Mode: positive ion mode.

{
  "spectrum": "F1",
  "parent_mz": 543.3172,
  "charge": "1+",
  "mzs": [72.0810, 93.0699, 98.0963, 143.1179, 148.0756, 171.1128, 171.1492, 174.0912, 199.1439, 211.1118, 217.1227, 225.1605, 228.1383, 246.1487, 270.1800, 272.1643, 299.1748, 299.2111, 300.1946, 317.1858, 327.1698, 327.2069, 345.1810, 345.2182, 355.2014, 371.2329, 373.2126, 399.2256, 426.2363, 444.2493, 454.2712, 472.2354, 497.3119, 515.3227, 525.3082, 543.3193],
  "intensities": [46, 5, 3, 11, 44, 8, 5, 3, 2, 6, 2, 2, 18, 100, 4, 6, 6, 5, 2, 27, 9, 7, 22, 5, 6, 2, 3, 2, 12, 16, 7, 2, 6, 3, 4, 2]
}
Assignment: Ion C29H43N4O6+, likely [M+H]+ of C29H42N4O6; structure open. Confidence 0.95. tR 619 s.
Annotated peaks: 543.3193 C29H43N4O6+ precursor; 525.3082 C29H41N4O5+ (loss of H2O); 497.3119 C28H41N4O4+ (loss of CH2O2); 454.2712 C26H36N3O4+ (loss of C3H7NO2); 444.2493 C24H34N3O5+ (loss of C5H9NO); 355.2014 C21H27N2O3+ (loss of C8H16N2O3); 345.2182 C20H29N2O3+ (loss of C9H14N2O3); 345.1810 C19H25N2O4+ (loss of C10H18N2O2); 327.2069 C20H27N2O2+; 327.1698 C19H23N2O3+; 317.1858 C18H25N2O3+; 299.2111 C19H27N2O+; 299.1748 C18H23N2O2+; 272.1643 C17H22NO2+; 246.1487 C15H20NO2+; 228.1383 C15H18NO+; 211.1118 C15H15O+; 171.1492 C9H19N2O+; 171.1128 C8H15N2O2+; 148.0756 C9H10NO+; 143.1179 C7H15N2O+; 93.0699 C7H9+; 72.0810 C4H10N+

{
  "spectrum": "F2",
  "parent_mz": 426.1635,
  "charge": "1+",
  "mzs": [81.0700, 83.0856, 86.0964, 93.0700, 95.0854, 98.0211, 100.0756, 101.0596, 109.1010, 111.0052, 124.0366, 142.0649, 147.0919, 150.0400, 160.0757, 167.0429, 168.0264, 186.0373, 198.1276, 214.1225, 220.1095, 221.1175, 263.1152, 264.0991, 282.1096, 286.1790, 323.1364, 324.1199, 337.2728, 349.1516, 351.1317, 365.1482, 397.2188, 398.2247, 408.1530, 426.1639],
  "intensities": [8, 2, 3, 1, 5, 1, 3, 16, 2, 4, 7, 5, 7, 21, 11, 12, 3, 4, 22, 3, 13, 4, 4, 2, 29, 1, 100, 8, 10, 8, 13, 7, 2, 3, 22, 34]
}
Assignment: Ion C20H25N3NaO6+, likely [M+Na]+ of C20H25N3O6; structure open. Confidence 0.93. tR 623 s.
Annotated peaks: 426.1639 C20H25N3NaO6+ precursor; 408.1530 C20H23N3NaO5+ (loss of H2O); 365.1482 C19H22N2NaO4+ (loss of CH3NO2); 351.1317 C18H20N2NaO4+ (loss of C2H5NO2); 349.1516 C19H22N2NaO3+ (loss of CH3NO3); 323.1364 C17H20N2NaO3+ (loss of C3H5NO3); 221.1175 C13H17O3+; 220.1095 C14H15NNa+; 198.1276 C14H16N+; 167.0429 C5H8N2NaO3+; 160.0757 C10H10NO+; 150.0400 C4H8NO5+; 147.0919 C9H11N2+; 142.0649 C10H8N+; 124.0366 C4H7NNaO2+; 111.0052 C3H4NaO3+; 101.0596 C5H9O2+; 95.0854 C7H11+; 81.0700 C6H9+

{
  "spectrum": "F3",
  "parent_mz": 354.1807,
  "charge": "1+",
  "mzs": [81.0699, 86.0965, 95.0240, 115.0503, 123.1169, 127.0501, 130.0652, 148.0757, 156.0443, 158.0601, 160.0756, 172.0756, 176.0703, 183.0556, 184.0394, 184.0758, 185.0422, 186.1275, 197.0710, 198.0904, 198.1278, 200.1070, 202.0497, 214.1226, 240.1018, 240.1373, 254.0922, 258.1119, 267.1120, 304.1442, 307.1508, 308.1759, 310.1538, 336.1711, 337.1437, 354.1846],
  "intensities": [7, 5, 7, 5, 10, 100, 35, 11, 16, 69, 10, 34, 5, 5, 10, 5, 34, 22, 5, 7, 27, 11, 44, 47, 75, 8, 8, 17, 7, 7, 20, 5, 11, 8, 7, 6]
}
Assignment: Ion C20H24N3O3+, likely [M+H]+ of C20H23N3O3; structure open. Confidence 0.90. tR 623 s.
Annotated peaks: 354.1846 C20H24N3O3+ precursor; 336.1711 C20H22N3O2+ (loss of H2O); 310.1538 C18H20N3O2+ (loss of C2H4O); 308.1759 C19H22N3O+ (loss of CH2O2); 304.1442 C19H18N3O+ (loss of CH6O2); 267.1120 C16H15N2O2+ (loss of C4H9NO); 258.1119 C15H16NO3+ (loss of C5H8N2); 254.0922 C14H12N3O2+ (loss of C6H12O); 240.1373 C16H18NO+ (loss of C4H6N2O2); 240.1018 C15H14NO2+ (loss of C5H10N2O); 214.1226 C14H16NO+ (loss of C6H8N2O2); 202.0497 C11H8NO3+ (loss of C9H16N2); 200.1070 C13H14NO+ (loss of C7H10N2O2); 198.1278 C14H16N+ (loss of C6H8N2O3); 198.0904 C13H12NO+ (loss of C7H12N2O2); 197.0710 C12H9N2O+ (loss of C8H15NO2); 186.1275 C13H16N+ (loss of C7H8N2O3); 184.0758 C12H10NO+ (loss of C8H14N2O2); 184.0394 C11H6NO2+ (loss of C9H18N2O); 183.0556 C11H7N2O+ (loss of C9H17NO2); 176.0703 C10H10NO2+ (loss of C10H14N2O); 172.0756 C11H10NO+ (loss of C9H14N2O2); 160.0756 C10H10NO+ (loss of C10H14N2O2); 158.0601 C10H8NO+ (loss of C10H16N2O2); 156.0443 C10H6NO+ (loss of C10H18N2O2); 148.0757 C9H10NO+; 130.0652 C9H8N+; 127.0501 C5H7N2O2+; 123.1169 C9H15+; 115.0503 C4H7N2O2+; 95.0240 C4H3N2O+; 86.0965 C5H12N+; 81.0699 C6H9+

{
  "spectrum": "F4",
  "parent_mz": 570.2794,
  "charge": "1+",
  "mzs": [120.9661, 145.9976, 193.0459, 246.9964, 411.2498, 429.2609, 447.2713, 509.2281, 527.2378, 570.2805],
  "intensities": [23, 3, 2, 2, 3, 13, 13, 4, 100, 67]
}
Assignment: Ion C26H46NNaO9P+, likely [M+Na]+ of C26H46NO9P; structure open. Confidence 0.96. tR 625 s.
Annotated peaks: 570.2805 C26H46NNaO9P+ precursor; 527.2378 C24H41NaO9P+ (loss of C2H5N); 429.2609 C24H38NaO5+ (loss of C2H8NO4P)
Possible structures for C26H46NO9P [M+Na]+ (probability): AKML D, CC1CCCC=CCCCCCCCCC(O)C(O)C2OC2C(OP(=O)(O)OCCN)CC=CC(=O)O1 (43%); something else (57%)

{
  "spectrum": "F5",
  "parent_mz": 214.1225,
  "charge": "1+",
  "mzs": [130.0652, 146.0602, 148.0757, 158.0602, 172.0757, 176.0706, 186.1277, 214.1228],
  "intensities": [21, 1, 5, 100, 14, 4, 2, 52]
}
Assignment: Ion formula C14H16NO+; adduct and structure open. Confidence 0.92. tR 626 s.
Annotated peaks: 214.1228 C14H16NO+ precursor; 172.0757 C11H10NO+ (loss of C3H6); 158.0602 C10H8NO+ (loss of C4H8); 148.0757 C9H10NO+ (loss of C5H6); 130.0652 C9H8N+ (loss of C5H8O)

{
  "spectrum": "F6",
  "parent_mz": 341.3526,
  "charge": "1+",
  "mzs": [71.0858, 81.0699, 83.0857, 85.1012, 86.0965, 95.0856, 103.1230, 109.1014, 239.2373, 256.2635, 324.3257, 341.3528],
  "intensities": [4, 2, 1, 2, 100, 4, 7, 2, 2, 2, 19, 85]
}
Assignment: Ion C21H45N2O+, likely [M+H]+ of C21H44N2O; structure open. Confidence 0.99. tR 627 s.
Annotated peaks: 341.3528 C21H45N2O+ precursor; 324.3257 C21H42NO+ (loss of NH3); 103.1230 C5H15N2+; 86.0965 C5H12N+
Possible structures for C21H44N2O [M+H]+ (probability): N-(5-aminopentyl)hexadecanamide, CCCCCCCCCCCCCCCC(=O)NCCCCCN (in silico) (11%); something else (89%)

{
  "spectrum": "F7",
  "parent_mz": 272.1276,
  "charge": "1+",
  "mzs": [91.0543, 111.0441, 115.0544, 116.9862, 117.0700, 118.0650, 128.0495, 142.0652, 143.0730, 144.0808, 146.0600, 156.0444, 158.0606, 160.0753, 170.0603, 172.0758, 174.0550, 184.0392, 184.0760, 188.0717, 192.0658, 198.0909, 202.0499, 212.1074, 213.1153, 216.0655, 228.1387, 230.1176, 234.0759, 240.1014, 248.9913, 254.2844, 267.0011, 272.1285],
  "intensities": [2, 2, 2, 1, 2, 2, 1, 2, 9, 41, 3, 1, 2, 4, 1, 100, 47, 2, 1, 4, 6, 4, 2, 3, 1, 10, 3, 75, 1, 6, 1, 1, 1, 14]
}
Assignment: Best ion formula, uncertain: C16H18NO3+. Confidence 0.89. tR 630 s.
Annotated peaks: 272.1285 C16H18NO3+ precursor; 240.1014 C15H14NO2+ (loss of CH4O); 230.1176 C14H16NO2+ (loss of C2H2O); 216.0655 C12H10NO3+ (loss of C4H8); 192.0658 C10H10NO3+ (loss of C6H8); 174.0550 C10H8NO2+ (loss of C6H10O); 172.0758 C11H10NO+ (loss of C5H8O2); 160.0753 C10H10NO+ (loss of C6H8O2); 144.0808 C10H10N+ (loss of C6H8O3)

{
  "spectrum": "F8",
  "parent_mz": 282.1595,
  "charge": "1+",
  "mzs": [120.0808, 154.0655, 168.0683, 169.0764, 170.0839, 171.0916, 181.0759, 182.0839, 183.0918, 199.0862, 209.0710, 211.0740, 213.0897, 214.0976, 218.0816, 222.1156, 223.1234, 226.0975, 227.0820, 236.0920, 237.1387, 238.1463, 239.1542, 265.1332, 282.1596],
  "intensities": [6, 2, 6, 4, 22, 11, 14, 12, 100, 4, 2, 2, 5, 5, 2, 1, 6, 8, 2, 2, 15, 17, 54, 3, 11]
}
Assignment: Ion C17H20N3O+, likely [M+H]+ of C17H19N3O; structure open. Confidence 0.93. tR 631 s.
Annotated peaks: 282.1596 C17H20N3O+ precursor; 239.1542 C16H19N2+ (loss of HNCO); 238.1463 C16H18N2+•; 237.1387 C16H17N2+ (loss of CH3NO); 226.0975 C13H12N3O+ (loss of C4H8); 223.1234 C15H15N2+ (loss of C2H5NO); 214.0976 C12H12N3O+ (loss of C5H8); 199.0862 C12H11N2O+ (loss of C5H9N); 183.0918 C12H11N2+ (loss of C5H9NO); 182.0839 C12H10N2+•; 181.0759 C12H9N2+ (loss of C5H11NO); 171.0916 C11H11N2+ (loss of C6H9NO); 170.0839 C11H10N2+•; 120.0808 C8H10N+ (loss of C9H10N2O)
Possible structures for C17H19N3O [M+H]+ (probability): CC12CCC(C(N)=O)(c3nc4ccccc4nc31)C2(C)C (15%); CC1(C)CCc2c(-c3ccc4c(c3)CNC4=O)n[nH]c2C1 (5%); something else (80%)

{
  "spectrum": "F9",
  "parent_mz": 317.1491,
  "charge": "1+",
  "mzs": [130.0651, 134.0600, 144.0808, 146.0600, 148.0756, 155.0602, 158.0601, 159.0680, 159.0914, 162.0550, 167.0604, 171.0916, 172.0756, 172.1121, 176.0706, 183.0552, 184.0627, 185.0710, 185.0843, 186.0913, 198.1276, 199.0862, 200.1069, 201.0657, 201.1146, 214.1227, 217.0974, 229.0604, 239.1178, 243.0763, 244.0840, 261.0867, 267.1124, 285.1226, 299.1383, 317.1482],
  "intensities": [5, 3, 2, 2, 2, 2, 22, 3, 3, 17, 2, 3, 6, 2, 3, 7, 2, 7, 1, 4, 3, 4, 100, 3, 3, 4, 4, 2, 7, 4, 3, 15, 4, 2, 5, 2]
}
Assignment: Ion C17H21N2O4+, likely [M+H]+ of C17H20N2O4; structure open. Confidence 0.96. tR 631 s.
Annotated peaks: 317.1482 C17H21N2O4+ precursor; 299.1383 C17H19N2O3+ (loss of H2O); 261.0867 C13H13N2O4+ (loss of C4H8); 239.1178 C15H15N2O+ (loss of C2H6O3); 217.0974 C12H13N2O2+ (loss of C5H8O2); 200.1069 C13H14NO+ (loss of C4H7NO3); 199.0862 C12H11N2O+ (loss of C5H10O3); 185.0710 C11H9N2O+ (loss of C6H12O3); 183.0552 C11H7N2O+ (loss of C6H14O3); 172.0756 C11H10NO+ (loss of C6H11NO3); 162.0550 C9H8NO2+ (loss of C8H13NO2); 158.0601 C10H8NO+ (loss of C7H13NO3); 130.0651 C9H8N+ (loss of C8H13NO4)

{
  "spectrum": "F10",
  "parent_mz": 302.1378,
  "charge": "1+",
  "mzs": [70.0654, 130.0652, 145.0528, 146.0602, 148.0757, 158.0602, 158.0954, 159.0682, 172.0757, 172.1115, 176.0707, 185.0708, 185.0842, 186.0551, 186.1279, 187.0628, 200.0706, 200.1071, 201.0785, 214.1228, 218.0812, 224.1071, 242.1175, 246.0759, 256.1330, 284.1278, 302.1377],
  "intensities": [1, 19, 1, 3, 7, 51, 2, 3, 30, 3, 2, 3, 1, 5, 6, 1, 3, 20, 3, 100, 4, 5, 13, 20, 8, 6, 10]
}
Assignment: Ion C17H20NO4+, likely [M+H]+ of C17H19NO4; structure open. Confidence 0.82. tR 633 s.
Annotated peaks: 302.1377 C17H20NO4+ precursor; 284.1278 C17H18NO3+ (loss of H2O); 256.1330 C16H18NO2+ (loss of CH2O2); 246.0759 C13H12NO4+ (loss of C4H8); 242.1175 C15H16NO2+ (loss of C2H4O2); 224.1071 C15H14NO+ (loss of C2H6O3); 214.1228 C14H16NO+ (loss of C3H4O3); 200.1071 C13H14NO+ (loss of C4H6O3); 186.1279 C13H16N+ (loss of C4H4O4); 186.0551 C11H8NO2+ (loss of C6H12O2); 172.0757 C11H10NO+ (loss of C6H10O3); 158.0602 C10H8NO+ (loss of C7H12O3); 148.0757 C9H10NO+ (loss of C8H10O3); 130.0652 C9H8N+ (loss of C8H12O4)

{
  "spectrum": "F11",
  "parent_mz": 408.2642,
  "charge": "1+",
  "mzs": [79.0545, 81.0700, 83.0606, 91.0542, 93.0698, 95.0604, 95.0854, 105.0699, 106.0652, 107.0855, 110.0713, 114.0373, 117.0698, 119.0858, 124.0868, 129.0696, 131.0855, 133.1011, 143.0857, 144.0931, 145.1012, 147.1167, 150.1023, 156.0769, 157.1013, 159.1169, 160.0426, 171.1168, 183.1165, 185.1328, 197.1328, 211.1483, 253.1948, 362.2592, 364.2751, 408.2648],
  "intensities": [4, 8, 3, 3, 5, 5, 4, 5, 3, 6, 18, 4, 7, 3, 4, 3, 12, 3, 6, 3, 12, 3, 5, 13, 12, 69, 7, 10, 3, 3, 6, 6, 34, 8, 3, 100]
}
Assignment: Formula C25H33N3O2 ([M+H]+), rings plus double bonds: 11. No structure assigned. tR 635 s.
Annotated peaks: 408.2648 C25H34N3O2+ precursor; 362.2592 C24H32N3+ (loss of CH2O2); 253.1948 C19H25+ (loss of C6H9N3O2); 211.1483 C16H19+ (loss of C9H15N3O2); 197.1328 C15H17+; 185.1328 C14H17+; 183.1165 C14H15+; 171.1168 C13H15+; 159.1169 C12H15+; 157.1013 C12H13+; 156.0769 C6H10N3O2+; 150.1023 C8H12N3+; 147.1167 C11H15+; 145.1012 C11H13+; 143.0857 C11H11+; 133.1011 C10H13+; 131.0855 C10H11+; 129.0696 C10H9+; 124.0868 C6H10N3+; 119.0858 C9H11+; 117.0698 C9H9+; 110.0713 C5H8N3+; 107.0855 C8H11+; 106.0652 C7H8N+; 105.0699 C8H9+; 95.0854 C7H11+; 95.0604 C5H7N2+; 93.0698 C7H9+; 91.0542 C7H7+; 83.0606 C4H7N2+; 81.0700 C6H9+; 79.0545 C6H7+

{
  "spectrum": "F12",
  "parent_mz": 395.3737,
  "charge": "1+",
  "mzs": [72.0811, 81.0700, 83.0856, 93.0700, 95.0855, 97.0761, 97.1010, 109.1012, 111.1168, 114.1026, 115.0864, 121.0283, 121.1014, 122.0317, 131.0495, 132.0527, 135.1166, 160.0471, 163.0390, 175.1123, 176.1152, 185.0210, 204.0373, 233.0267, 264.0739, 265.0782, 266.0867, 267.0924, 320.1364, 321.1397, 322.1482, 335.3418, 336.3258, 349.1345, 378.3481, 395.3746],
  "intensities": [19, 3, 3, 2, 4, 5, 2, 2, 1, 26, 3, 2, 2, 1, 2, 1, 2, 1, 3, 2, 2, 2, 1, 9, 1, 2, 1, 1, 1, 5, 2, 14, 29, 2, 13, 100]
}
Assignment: Ion C23H47N4O+, likely [M+H]+ of C23H46N4O; structure open. Confidence 0.93. tR 640 s.
Annotated peaks: 395.3746 C23H47N4O+ precursor; 378.3481 C23H44N3O+ (loss of NH3); 336.3258 C22H42NO+ (loss of CH5N3); 335.3418 C22H43N2+ (loss of CH4N2O); 175.1123 C12H15O+; 135.1166 C10H15+; 131.0495 C9H7O+; 121.1014 C9H13+; 115.0864 C5H11N2O+; 114.1026 C5H12N3+; 109.1012 C8H13+; 97.1010 C7H13+; 97.0761 C5H9N2+; 95.0855 C7H11+; 93.0700 C7H9+; 83.0856 C6H11+; 81.0700 C6H9+; 72.0811 C4H10N+

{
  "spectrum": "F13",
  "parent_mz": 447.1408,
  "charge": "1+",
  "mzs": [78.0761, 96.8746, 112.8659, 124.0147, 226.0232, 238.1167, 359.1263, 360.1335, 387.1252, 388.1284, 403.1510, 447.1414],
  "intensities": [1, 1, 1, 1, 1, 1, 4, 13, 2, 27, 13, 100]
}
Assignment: Ion C24H24NaO7+, likely [M+Na]+ of C24H24O7; structure open. Confidence 1.00. tR 641 s.
Annotated peaks: 447.1414 C24H24NaO7+ precursor; 403.1510 C23H24NaO5+ (loss of CO2); 388.1284 C22H21NaO5+•; 360.1335 C21H21NaO4+•
Possible structures for C24H24O7 [M+Na]+ (probability): Butyrolactone I, COC(=O)C1(Cc2ccc(O)c(CC=C(C)C)c2)OC(=O)C(O)=C1c1ccc(O)cc1 (12%); something else (88%)

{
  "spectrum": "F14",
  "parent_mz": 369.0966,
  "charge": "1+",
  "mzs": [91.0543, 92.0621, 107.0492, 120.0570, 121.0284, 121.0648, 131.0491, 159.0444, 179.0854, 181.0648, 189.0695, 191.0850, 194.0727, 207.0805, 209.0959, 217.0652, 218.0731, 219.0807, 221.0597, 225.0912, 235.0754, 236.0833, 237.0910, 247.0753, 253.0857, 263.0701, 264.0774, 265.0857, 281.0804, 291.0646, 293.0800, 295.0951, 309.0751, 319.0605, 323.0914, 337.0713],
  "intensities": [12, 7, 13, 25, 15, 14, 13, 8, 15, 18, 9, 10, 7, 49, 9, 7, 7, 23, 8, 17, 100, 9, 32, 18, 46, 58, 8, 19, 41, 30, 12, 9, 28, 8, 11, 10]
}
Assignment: Ion formula C20H17O7+; adduct and structure open. Confidence 1.00. tR 641 s.
Annotated peaks: 337.0713 C19H13O6+ (loss of CH4O); 323.0914 C19H15O5+ (loss of CH2O2); 319.0605 C19H11O5+ (loss of CH6O2); 309.0751 C18H13O5+ (loss of C2H4O2); 293.0800 C18H13O4+ (loss of C2H4O3); 291.0646 C18H11O4+ (loss of C2H6O3); 281.0804 C17H13O4+ (loss of C3H4O3); 265.0857 C17H13O3+ (loss of C3H4O4); 263.0701 C17H11O3+ (loss of C3H6O4); 253.0857 C16H13O3+ (loss of C4H4O4); 247.0753 C17H11O2+ (loss of C3H6O5); 237.0910 C16H13O2+ (loss of C4H4O5); 235.0754 C16H11O2+ (loss of C4H6O5); 225.0912 C15H13O2+ (loss of C5H4O5); 221.0597 C15H9O2+ (loss of C5H8O5); 219.0807 C16H11O+ (loss of C4H6O6); 217.0652 C16H9O+ (loss of C4H8O6); 209.0959 C15H13O+ (loss of C5H4O6); 207.0805 C15H11O+ (loss of C5H6O6); 191.0850 C15H11+ (loss of C5H6O7); 189.0695 C15H9+ (loss of C5H8O7); 181.0648 C13H9O+ (loss of C7H8O6); 179.0854 C14H11+ (loss of C6H6O7); 159.0444 C10H7O2+; 131.0491 C9H7O+; 121.0648 C8H9O+; 121.0284 C7H5O2+; 120.0570 C8H8O+•; 107.0492 C7H7O+; 91.0543 C7H7+

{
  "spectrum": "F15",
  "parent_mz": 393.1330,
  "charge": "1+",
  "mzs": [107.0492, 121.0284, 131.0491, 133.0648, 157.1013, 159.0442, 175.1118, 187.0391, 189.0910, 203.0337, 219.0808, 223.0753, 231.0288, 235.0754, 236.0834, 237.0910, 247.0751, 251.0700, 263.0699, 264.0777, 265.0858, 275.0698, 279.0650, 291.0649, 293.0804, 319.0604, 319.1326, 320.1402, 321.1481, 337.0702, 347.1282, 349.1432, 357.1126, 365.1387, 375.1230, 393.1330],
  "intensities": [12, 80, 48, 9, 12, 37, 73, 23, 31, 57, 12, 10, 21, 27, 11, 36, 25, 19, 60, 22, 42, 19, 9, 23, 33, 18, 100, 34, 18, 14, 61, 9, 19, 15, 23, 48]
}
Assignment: Ion formula C23H21O6+; adduct and structure open. Confidence 0.99. tR 641 s.
Annotated peaks: 393.1330 C23H21O6+ precursor; 375.1230 C23H19O5+ (loss of H2O); 365.1387 C22H21O5+ (loss of CO); 357.1126 C23H17O4+ (loss of 2 H2O); 349.1432 C22H21O4+ (loss of CO2); 347.1282 C22H19O4+ (loss of CH2O2); 337.0702 C19H13O6+ (loss of C4H8); 321.1481 C21H21O3+ (loss of C2O3); 320.1402 C21H20O3+•; 319.1326 C21H19O3+ (loss of C2H2O3); 319.0604 C19H11O5+ (loss of C4H10O); 293.0804 C18H13O4+ (loss of C5H8O2); 291.0649 C18H11O4+ (loss of C5H10O2); 279.0650 C17H11O4+ (loss of C6H10O2); 275.0698 C18H11O3+ (loss of C5H10O3); 265.0858 C17H13O3+ (loss of C6H8O3); 264.0777 C17H12O3+•; 263.0699 C17H11O3+ (loss of C6H10O3); 251.0700 C16H11O3+ (loss of C7H10O3); 247.0751 C17H11O2+ (loss of C6H10O4); 237.0910 C16H13O2+ (loss of C7H8O4); 236.0834 C16H12O2+•; 235.0754 C16H11O2+ (loss of C7H10O4); 231.0288 C12H7O5+ (loss of C11H14O); 223.0753 C15H11O2+ (loss of C8H10O4); 219.0808 C16H11O+ (loss of C7H10O5); 203.0337 C11H7O4+ (loss of C12H14O2); 189.0910 C12H13O2+; 187.0391 C11H7O3+; 175.1118 C12H15O+; 159.0442 C10H7O2+; 157.1013 C12H13+; 133.0648 C9H9O+; 131.0491 C9H7O+; 121.0284 C7H5O2+; 107.0492 C7H7O+

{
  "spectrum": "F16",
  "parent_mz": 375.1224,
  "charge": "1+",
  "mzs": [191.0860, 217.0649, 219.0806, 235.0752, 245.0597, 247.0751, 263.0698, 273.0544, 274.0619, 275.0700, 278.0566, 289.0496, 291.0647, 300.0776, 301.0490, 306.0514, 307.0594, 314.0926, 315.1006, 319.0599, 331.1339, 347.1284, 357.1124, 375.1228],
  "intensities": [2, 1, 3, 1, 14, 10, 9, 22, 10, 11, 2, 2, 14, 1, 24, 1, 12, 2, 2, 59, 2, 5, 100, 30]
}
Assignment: Ion formula C23H19O5+; adduct and structure open. Confidence 0.99. May be an in-source fragment of F15. tR 642 s.
Annotated peaks: 375.1228 C23H19O5+ precursor; 357.1124 C23H17O4+ (loss of H2O); 347.1284 C22H19O4+ (loss of CO); 319.0599 C19H11O5+ (loss of C4H8); 307.0594 C18H11O5+ (loss of C5H8); 291.0647 C18H11O4+ (loss of C5H8O); 275.0700 C18H11O3+ (loss of C5H8O2); 263.0698 C17H11O3+ (loss of C6H8O2); 247.0751 C17H11O2+ (loss of C6H8O3); 245.0597 C17H9O2+ (loss of C6H10O3)

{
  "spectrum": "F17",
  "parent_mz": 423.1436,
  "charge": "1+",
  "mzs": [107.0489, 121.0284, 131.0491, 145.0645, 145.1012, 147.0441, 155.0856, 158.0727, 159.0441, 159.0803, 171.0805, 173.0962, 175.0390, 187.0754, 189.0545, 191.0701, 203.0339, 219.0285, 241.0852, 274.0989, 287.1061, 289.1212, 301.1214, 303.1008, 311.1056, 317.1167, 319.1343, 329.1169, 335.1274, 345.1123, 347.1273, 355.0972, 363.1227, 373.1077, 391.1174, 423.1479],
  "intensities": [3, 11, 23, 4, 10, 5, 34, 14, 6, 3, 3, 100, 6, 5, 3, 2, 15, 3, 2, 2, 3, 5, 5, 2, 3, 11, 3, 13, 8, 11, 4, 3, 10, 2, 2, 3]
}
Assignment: Ion C24H23O7+, likely [M+H]+ of C24H22O7; structure open. Confidence 0.92. tR 643 s.
Annotated peaks: 423.1479 C24H23O7+ precursor; 363.1227 C22H19O5+ (loss of C2H4O2); 345.1123 C22H17O4+ (loss of C2H6O3); 335.1274 C21H19O4+ (loss of C3H4O3); 329.1169 C22H17O3+ (loss of C2H6O4); 317.1167 C21H17O3+ (loss of C3H6O4); 301.1214 C21H17O2+ (loss of C3H6O5); 289.1212 C20H17O2+ (loss of C4H6O5); 203.0339 C11H7O4+; 187.0754 C12H11O2+; 175.0390 C10H7O3+; 173.0962 C12H13O+; 159.0441 C10H7O2+; 158.0727 C11H10O+•; 155.0856 C12H11+; 147.0441 C9H7O2+; 145.1012 C11H13+; 145.0645 C10H9O+; 131.0491 C9H7O+; 121.0284 C7H5O2+
Possible structures (probability): Aspernolide E, COC(=O)C1(Cc2ccc3c(c2)C=CC(C)(C)O3)OC(=O)C(O)=C1c1ccc(O)cc1 as [M+H]+ (7%); Butyrolactone III, COC(=O)C1(Cc2ccc(O)c(CC3OC3(C)C)c2)OC(=O)C(O)=C1c1ccc(O)cc1 as [M+H-H2O]+ (4%); something else (89%)

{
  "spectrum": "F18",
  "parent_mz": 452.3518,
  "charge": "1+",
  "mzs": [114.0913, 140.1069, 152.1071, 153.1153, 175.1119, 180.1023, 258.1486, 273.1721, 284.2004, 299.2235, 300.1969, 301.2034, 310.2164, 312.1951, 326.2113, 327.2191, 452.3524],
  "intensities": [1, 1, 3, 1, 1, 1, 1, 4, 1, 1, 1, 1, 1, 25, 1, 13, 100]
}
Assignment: Best ion formula, uncertain: C30H46NO2+. This ion alone may not settle the call. Confidence 0.68. tR 644 s.
Annotated peaks: 452.3524 C30H46NO2+ precursor; 327.2191 C21H29NO2+•; 312.1951 C20H26NO2+ (loss of C10H20); 284.2004 C19H26NO+ (loss of C11H20O); 273.1721 C17H23NO2+•; 152.1071 C9H14NO+

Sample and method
Species: Ampelomyces
MS platform: Q Exactive
Study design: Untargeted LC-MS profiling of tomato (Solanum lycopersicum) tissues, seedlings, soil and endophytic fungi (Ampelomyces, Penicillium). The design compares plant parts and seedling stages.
Extract: methanol-water (1:1)
Material: fungal Mycelia
Method: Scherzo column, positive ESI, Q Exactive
Data set: Tomato Endophyte Positive Mode
